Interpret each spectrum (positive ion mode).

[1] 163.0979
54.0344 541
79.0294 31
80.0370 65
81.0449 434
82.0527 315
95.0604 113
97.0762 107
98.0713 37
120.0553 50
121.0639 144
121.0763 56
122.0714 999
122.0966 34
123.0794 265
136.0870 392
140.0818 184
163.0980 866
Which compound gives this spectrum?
Composition C8H11N4+; not identified further. (p = 1.00). It comes off at 6.9 min.
Peak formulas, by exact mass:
54.0344 = C3H4N+ (C5H7N3 lost)
81.0449 = C4H5N2+ (C4H6N2 lost)
95.0604 = C5H7N2+ (C3H4N2 lost)
97.0762 = C5H9N2+ (C3H2N2 lost)
120.0553 = C6H6N3+ (C2H5N lost)
121.0639 = C6H7N3+•
121.0763 = C7H9N2+ (CH2N2 lost)
122.0714 = C6H8N3+ (C2H3N lost)
123.0794 = C6H9N3+•
136.0870 = C7H10N3+ (HCN lost)
163.0980 = precursor

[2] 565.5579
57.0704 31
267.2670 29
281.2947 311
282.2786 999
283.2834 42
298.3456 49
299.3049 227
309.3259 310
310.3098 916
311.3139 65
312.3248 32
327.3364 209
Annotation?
No annotation. It comes off at 7.5 min.

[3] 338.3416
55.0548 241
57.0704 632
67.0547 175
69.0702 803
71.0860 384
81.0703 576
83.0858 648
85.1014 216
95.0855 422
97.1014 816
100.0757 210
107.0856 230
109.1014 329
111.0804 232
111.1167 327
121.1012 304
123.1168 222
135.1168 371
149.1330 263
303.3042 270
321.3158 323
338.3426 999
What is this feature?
C22H43NO, seen as [M+H]+: FA 22:1 amide. Double-bond position and branching are not determined. Class: fatty acid amide. It comes off at 6.2 min.
Peak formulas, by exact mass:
55.0548 = C4H7+
57.0704 = C4H9+
67.0547 = C5H7+
69.0702 = C5H9+
71.0860 = C5H11+
81.0703 = C6H9+
83.0858 = C6H11+
85.1014 = C6H13+
95.0855 = C7H11+
97.1014 = C7H13+
100.0757 = C5H10NO+
107.0856 = C8H11+
109.1014 = C8H13+
111.0804 = C7H11O+
111.1167 = C8H15+
121.1012 = C9H13+
123.1168 = C9H15+
135.1168 = C10H15+
149.1330 = C11H17+ (C11H27NO lost)
303.3042 = C22H39+ (H2O + NH3 lost)
321.3158 = C22H41O+ (NH3 lost)
338.3426 = precursor

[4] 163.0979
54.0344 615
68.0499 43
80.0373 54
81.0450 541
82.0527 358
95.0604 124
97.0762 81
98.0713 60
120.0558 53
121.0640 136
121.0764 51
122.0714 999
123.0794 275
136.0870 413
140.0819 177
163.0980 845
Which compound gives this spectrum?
Composition C8H11N4+; not identified further. (p = 1.00). It comes off at 6.5 min.
Peak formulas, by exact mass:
54.0344 = C3H4N+ (C5H7N3 lost)
68.0499 = C4H6N+ (C4H5N3 lost)
81.0450 = C4H5N2+ (C4H6N2 lost)
95.0604 = C5H7N2+ (C3H4N2 lost)
97.0762 = C5H9N2+ (C3H2N2 lost)
98.0713 = C4H8N3+ (C4H3N lost)
120.0558 = C6H6N3+ (C2H5N lost)
121.0640 = C6H7N3+•
121.0764 = C7H9N2+ (CH2N2 lost)
122.0714 = C6H8N3+ (C2H3N lost)
123.0794 = C6H9N3+•
136.0870 = C7H10N3+ (HCN lost)
163.0980 = precursor

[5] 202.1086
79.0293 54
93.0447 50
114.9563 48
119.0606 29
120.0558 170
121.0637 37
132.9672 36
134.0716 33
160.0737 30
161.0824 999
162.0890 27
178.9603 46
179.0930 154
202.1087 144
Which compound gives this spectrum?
Composition C10H12N5+; not identified further. (p = 1.00). It comes off at 6.9 min.
Peak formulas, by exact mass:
79.0293 = C4H3N2+ (C6H9N3 lost)
93.0447 = C5H5N2+ (C5H7N3 lost)
120.0558 = C6H6N3+ (C4H6N2 lost)
161.0824 = C8H9N4+ (C2H3N lost)
202.1087 = precursor

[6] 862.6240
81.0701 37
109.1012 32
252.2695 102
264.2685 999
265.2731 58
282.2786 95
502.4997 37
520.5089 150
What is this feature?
C46H87NO13, [M+H]+: Hex2Cer 18:1;O2/16:0 or an isomer (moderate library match). It comes off at 6.5 min.
Peak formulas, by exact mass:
252.2695 = C17H34N+
264.2685 = C18H34N+
282.2786 = C18H36NO+
502.4997 = C34H64NO+
520.5089 = C34H66NO2+

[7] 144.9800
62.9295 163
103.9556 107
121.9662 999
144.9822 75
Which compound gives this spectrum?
Not annotated. It comes off at 6.8 min.

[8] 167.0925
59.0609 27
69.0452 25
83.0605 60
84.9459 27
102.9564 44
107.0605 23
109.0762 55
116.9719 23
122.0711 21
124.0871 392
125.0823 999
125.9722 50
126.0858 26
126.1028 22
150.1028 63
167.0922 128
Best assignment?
Ion C7H11N4O+, likely [M+H]+ of C7H10N4O; structure open. Likely class: Organonitrogen compounds. (p = 0.94). It comes off at 7.1 min.
Peak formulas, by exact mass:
83.0605 = C4H7N2+ (C3H4N2O lost)
109.0762 = C6H9N2+ (CH2N2O lost)
124.0871 = C6H10N3+ (HNCO lost)
125.0823 = C5H9N4+ (C2H2O lost)
167.0922 = precursor
Chance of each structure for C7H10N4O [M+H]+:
0.06 CC(=O)Nc1nc(C)nc(C)n1 (in silico)
0.05 CC(=O)Nc1nnc(C)c(C)n1 (in silico)
0.04 N-[6-(methylamino)pyrimidin-4-yl]acetamide, CNc1cc(NC(C)=O)ncn1
0.85 none of these

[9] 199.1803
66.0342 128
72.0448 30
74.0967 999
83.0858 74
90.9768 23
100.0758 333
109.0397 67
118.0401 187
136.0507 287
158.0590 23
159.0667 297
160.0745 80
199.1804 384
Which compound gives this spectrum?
Ion C11H23N2O+, likely [M+H]+ of C11H22N2O; structure open. Likely class: Organic carbonic acids and derivatives. (p = 0.97). It comes off at 6.7 min.
Peak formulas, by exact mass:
66.0342 = C4H4N+ (C7H19NO lost)
74.0967 = C4H12N+ (C7H11NO lost)
83.0858 = C6H11+ (C5H12N2O lost)
100.0758 = C5H10NO+ (C6H13N lost)
199.1804 = precursor
Chance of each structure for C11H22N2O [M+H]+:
0.42 3-cyclohexyl-1,1-diethylurea, CCN(CC)C(=O)NC1CCCCC1
0.05 3-(cyclopentylmethyl)-1,1-diethylurea, CCN(CC)C(=O)NCC1CCCC1
0.53 none of these

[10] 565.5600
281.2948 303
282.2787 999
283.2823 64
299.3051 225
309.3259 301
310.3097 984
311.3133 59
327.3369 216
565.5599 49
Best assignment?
Not annotated. It comes off at 7.3 min.

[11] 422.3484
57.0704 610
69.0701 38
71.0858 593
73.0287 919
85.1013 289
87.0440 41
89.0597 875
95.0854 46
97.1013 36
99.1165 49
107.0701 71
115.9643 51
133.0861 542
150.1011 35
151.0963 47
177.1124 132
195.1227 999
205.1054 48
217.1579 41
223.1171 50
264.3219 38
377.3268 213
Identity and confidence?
Ion C22H48NO6+, likely [M+NH4]+ of C22H44O6; structure open. Likely class: Carboxylic acids and derivatives. (p = 0.94). It comes off at 6.4 min.
Peak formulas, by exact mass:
57.0704 = C4H9+
71.0858 = C5H11+
73.0287 = C3H5O2+
85.1013 = C6H13+
87.0440 = C4H7O2+
95.0854 = C7H11+
99.1165 = C7H15+
107.0701 = C4H11O3+
151.0963 = C6H15O4+
195.1227 = C8H19O5+
223.1171 = C9H19O6+ (C13H29N lost)
377.3268 = C21H45O5+ (CH3NO lost)
Chance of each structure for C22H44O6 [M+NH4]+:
0.20 CCCCCCCCCCCCCOCCOCCOCCOCCOC=O (in silico)
0.80 none of these

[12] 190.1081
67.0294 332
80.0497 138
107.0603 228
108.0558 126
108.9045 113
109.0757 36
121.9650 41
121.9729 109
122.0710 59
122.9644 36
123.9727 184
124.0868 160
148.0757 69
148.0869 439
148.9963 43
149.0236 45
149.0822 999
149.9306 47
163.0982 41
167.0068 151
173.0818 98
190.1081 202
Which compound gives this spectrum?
Composition C9H12N5+; not identified further. (p = 1.00). It comes off at 6.4 min.
Peak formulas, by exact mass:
67.0294 = C3H3N2+ (C6H9N3 lost)
80.0497 = C5H6N+ (C4H6N4 lost)
107.0603 = C6H7N2+ (C3H5N3 lost)
108.0558 = C5H6N3+ (C4H6N2 lost)
122.0710 = C6H8N3+ (C3H4N2 lost)
124.0868 = C6H10N3+ (C3H2N2 lost)
148.0869 = C8H10N3+ (CH2N2 lost)
149.0822 = C7H9N4+ (C2H3N lost)
163.0982 = C8H11N4+ (HCN lost)
173.0818 = C9H9N4+ (NH3 lost)
190.1081 = precursor

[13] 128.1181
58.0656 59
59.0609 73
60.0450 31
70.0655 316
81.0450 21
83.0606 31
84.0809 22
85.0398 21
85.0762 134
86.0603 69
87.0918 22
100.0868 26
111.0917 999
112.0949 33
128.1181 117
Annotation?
Composition C6H14N3+; not identified further. (p = 1.00). It comes off at 6.5 min.
Peak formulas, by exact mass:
58.0656 = C3H8N+ (C3H6N2 lost)
59.0609 = C2H7N2+ (C4H7N lost)
70.0655 = C4H8N+ (C2H6N2 lost)
85.0762 = C4H9N2+ (C2H5N lost)
111.0917 = C6H11N2+ (NH3 lost)
128.1181 = precursor
Chance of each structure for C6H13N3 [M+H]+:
0.10 2-(2-methyl-4,5-dihydroimidazol-1-yl)ethanamine, CC1=NCCN1CCN
0.90 none of these

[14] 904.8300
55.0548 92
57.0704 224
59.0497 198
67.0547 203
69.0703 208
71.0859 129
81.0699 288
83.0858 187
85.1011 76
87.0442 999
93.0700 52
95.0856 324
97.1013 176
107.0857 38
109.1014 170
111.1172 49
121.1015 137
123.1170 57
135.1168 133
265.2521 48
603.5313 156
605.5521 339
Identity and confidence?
Level 3: TG 54:2 | C57H106O6 | [M+NH4]+. Only the total of carbons and double bonds is known. It comes off at 6.8 min.
Peak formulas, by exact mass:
55.0548 = C4H7+
57.0704 = C4H9+
59.0497 = C3H7O+
67.0547 = C5H7+
69.0703 = C5H9+
71.0859 = C5H11+
81.0699 = C6H9+
83.0858 = C6H11+
85.1011 = C6H13+
87.0442 = C4H7O2+
93.0700 = C7H9+
95.0856 = C7H11+
97.1013 = C7H13+
109.1014 = C8H13+
111.1172 = C8H15+
121.1015 = C9H13+
123.1170 = C9H15+
135.1168 = C10H15+
265.2521 = C18H33O+
605.5521 = C39H73O4+

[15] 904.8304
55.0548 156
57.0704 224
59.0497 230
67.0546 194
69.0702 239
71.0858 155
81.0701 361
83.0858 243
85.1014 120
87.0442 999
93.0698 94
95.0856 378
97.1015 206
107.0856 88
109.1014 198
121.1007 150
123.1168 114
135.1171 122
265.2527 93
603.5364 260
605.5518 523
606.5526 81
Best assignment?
Level 3: TG 54:2 | C57H106O6 | [M+NH4]+. It comes off at 7.4 min.
Peak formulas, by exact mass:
55.0548 = C4H7+
57.0704 = C4H9+
59.0497 = C3H7O+
67.0546 = C5H7+
69.0702 = C5H9+
71.0858 = C5H11+
81.0701 = C6H9+
83.0858 = C6H11+
85.1014 = C6H13+
87.0442 = C4H7O2+
93.0698 = C7H9+
95.0856 = C7H11+
97.1015 = C7H13+
107.0856 = C8H11+
109.1014 = C8H13+
121.1007 = C9H13+
123.1168 = C9H15+
135.1171 = C10H15+
265.2527 = C18H33O+
603.5364 = C39H71O4+
605.5518 = C39H73O4+

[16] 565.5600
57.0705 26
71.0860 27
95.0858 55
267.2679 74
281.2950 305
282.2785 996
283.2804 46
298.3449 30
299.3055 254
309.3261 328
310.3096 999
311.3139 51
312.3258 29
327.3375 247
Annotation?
Not annotated. It comes off at 6.6 min.

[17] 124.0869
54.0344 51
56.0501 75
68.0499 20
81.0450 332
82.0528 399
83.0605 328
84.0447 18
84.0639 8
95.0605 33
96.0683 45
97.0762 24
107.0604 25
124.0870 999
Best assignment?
Composition C6H10N3+; not identified further. (p = 1.00). It comes off at 6.2 min.
Peak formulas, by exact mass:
54.0344 = C3H4N+ (C3H6N2 lost)
56.0501 = C3H6N+ (C3H4N2 lost)
68.0499 = C4H6N+ (C2H4N2 lost)
81.0450 = C4H5N2+ (C2H5N lost)
83.0605 = C4H7N2+ (C2H3N lost)
95.0605 = C5H7N2+ (CH3N lost)
97.0762 = C5H9N2+ (HCN lost)
107.0604 = C6H7N2+ (NH3 lost)
124.0870 = precursor

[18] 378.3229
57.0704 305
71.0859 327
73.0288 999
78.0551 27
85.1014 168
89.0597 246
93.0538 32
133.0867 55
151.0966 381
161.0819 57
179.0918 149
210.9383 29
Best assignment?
Ion C20H44NO5+, likely [M+NH4]+ of C20H40O5; structure open. (p = 0.97). It comes off at 6.7 min.
Peak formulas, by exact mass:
57.0704 = C4H9+
71.0859 = C5H11+
73.0288 = C3H5O2+
85.1014 = C6H13+
151.0966 = C6H15O4+
161.0819 = C7H13O4+
179.0918 = C7H15O5+ (C13H29N lost)
Chance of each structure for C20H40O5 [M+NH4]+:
0.17 CCCCCCCCCCCCCOCCOCCOCCOC=O (in silico)
0.83 none of these

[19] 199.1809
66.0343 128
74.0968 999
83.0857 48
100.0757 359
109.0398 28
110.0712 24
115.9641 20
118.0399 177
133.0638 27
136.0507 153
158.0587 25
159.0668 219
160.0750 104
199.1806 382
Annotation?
Ion C11H23N2O+, likely [M+H]+ of C11H22N2O; structure open. Likely class: Organic carbonic acids and derivatives. (p = 0.97). It comes off at 6.3 min.
Peak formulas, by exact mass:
66.0343 = C4H4N+ (C7H19NO lost)
74.0968 = C4H12N+ (C7H11NO lost)
83.0857 = C6H11+ (C5H12N2O lost)
100.0757 = C5H10NO+ (C6H13N lost)
199.1806 = precursor
Chance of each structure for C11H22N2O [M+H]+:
0.42 3-cyclohexyl-1,1-diethylurea, CCN(CC)C(=O)NC1CCCCC1
0.05 3-(cyclopentylmethyl)-1,1-diethylurea, CCN(CC)C(=O)NCC1CCCC1
0.53 none of these

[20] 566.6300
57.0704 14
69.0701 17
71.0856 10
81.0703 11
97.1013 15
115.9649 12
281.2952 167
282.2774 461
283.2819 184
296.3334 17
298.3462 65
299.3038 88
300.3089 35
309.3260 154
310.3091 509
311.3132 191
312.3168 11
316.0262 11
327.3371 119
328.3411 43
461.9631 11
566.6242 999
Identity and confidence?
Unknown. It comes off at 6.5 min.

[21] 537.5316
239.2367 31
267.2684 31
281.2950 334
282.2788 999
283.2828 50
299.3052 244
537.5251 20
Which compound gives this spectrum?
Unknown. It comes off at 6.8 min.

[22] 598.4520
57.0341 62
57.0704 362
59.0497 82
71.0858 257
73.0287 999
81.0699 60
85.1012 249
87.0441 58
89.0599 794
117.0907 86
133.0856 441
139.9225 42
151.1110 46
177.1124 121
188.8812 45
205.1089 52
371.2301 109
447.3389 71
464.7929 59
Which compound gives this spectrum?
Ion C30H64NO10+, likely [M+NH4]+ of C30H60O10; structure open. Likely class: Carboxylic acids and derivatives. (p = 0.97). It comes off at 6.5 min.
Peak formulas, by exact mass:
57.0341 = C3H5O+
57.0704 = C4H9+
59.0497 = C3H7O+
71.0858 = C5H11+
73.0287 = C3H5O2+
81.0699 = C6H9+
85.1012 = C6H13+
87.0441 = C4H7O2+
89.0599 = C4H9O2+
117.0907 = C6H13O2+
133.0856 = C6H13O3+
151.1110 = C10H15O+
177.1124 = C8H17O4+
Chance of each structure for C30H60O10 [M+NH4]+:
0.18 CCCCCCCCCCCCCOCCOCCOCCOCCOCCOCCOCCOCCOC=O (in silico)
0.04 CCCCCCCCCCCCCOCCOCCOCCOCCOCCOCCOCCOCCC(=O)O
0.78 none of these

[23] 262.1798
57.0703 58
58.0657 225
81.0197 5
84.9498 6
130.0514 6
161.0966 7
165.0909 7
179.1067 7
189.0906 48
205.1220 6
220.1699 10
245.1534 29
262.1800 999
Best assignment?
Composition C16H24NO2+; not identified further. (p = 1.00). It comes off at 7.2 min.
Peak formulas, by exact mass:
57.0703 = C4H9+
58.0657 = C3H8N+
189.0906 = C12H13O2+ (C4H11N lost)
220.1699 = C14H22NO+ (C2H2O lost)
245.1534 = C16H21O2+ (NH3 lost)
262.1800 = precursor

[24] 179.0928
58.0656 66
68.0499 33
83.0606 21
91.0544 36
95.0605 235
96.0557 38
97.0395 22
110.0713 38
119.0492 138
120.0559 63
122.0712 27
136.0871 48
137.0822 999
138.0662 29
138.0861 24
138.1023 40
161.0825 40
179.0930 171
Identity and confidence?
Composition C8H11N4O+; not identified further. (p = 0.99). It comes off at 6.4 min.
Peak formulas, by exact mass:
58.0656 = C3H8N+ (C5H3N3O lost)
95.0605 = C5H7N2+ (C3H4N2O lost)
120.0559 = C6H6N3+ (C2H5NO lost)
136.0871 = C7H10N3+ (HNCO lost)
137.0822 = C6H9N4+ (C2H2O lost)
179.0930 = precursor

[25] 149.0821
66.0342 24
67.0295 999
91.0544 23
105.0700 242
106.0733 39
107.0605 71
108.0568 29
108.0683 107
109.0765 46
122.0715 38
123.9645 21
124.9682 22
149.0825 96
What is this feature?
Composition C7H9N4+; not identified further. (p = 1.00). It comes off at 6.3 min.
Peak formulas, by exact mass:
67.0295 = C3H3N2+ (C4H6N2 lost)
107.0605 = C6H7N2+ (CH2N2 lost)
108.0683 = C6H8N2+•
109.0765 = C6H9N2+ (CN2 lost)
149.0825 = precursor

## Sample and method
Mass spectrometer: Q Exactive
Run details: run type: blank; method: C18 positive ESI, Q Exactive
Dataset: Amerindians UrbanizationGradient
